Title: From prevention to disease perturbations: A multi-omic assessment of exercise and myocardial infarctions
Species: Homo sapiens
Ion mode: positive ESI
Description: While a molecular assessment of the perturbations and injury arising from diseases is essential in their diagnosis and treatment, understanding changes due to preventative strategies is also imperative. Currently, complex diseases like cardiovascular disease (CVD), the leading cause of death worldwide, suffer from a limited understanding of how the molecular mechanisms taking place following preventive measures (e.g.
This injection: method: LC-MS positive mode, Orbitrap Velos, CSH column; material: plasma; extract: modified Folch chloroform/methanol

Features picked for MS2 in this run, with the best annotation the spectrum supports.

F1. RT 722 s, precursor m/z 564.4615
- High, above 20% of base peak: 270.279 [C17H36NO+] 564.462 [C34H62NO5+ (precursor)]
- Mid, 5-20%: 321.206 [C19H29O4+]
- Low, below 5%: 104.107 [C5H14NO+] 184.073 221.117 271.283 546.453 [C34H60NO4+ loss of H2O]
Best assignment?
Formula C34H61NO5 ([M+H]+), rings plus double bonds: 5. No structure assigned.

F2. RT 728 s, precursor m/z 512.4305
- High, above 20% of base peak: 270.279 [C17H36NO+] 512.431 [C30H58NO5+ (precursor)]
- Mid, 5-20%: 155.107 [C9H15O2+] 169.086 [C9H13O3+]
- Low, below 5%: 111.080 [C7H11O+] 139.075 213.112 [C11H17O4+] 269.175 288.290 [C17H38NO2+]
What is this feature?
Formula C30H57NO5 ([M+H]+), rings plus double bonds: 3. No structure assigned.

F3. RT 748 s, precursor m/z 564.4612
- High, above 20% of base peak: 270.280 [C17H36NO+] 564.462 [C34H62NO5+ (precursor)]
- Mid, 5-20%: 321.207 [C19H29O4+]
- Low, below 5%: 221.118 265.144 271.283 322.210 382.259 [C21H36NO5+] 508.401 [C30H54NO5+ loss of C4H8] 509.404 546.453 [C34H60NO4+ loss of H2O] 547.458
Annotation?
Best formula C34H61NO5 as [M+H]+; not identified further.

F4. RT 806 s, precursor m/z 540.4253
- High, above 20% of base peak: 270.280 [C17H36NO+] 540.427 [C31H58NO6+ (precursor)]
- Mid, 5-20%: 197.081 [C10H13O4+] 271.283 297.170 [C16H25O5+]
- Low, below 5%: 169.086 241.108 288.290
What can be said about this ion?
Formula only (level 4): C31H57NO6, [M+H]+.

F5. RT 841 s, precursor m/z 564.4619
- High, above 20% of base peak: 270.279 [C17H36NO+] 564.462 [C34H62NO5+ (precursor)]
- Mid, 5-20%: 508.399 [C30H54NO5+ loss of C4H8]
- Low, below 5%: 221.118 [C13H17O3+] 237.149 265.144 [C15H21O4+] 271.283 288.290 450.322 [C26H44NO5+] 476.373 507.392 509.402 536.468 546.452 [C34H60NO4+ loss of H2O]
Annotation?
Level 4: C34H61NO5 | [M+H]+.
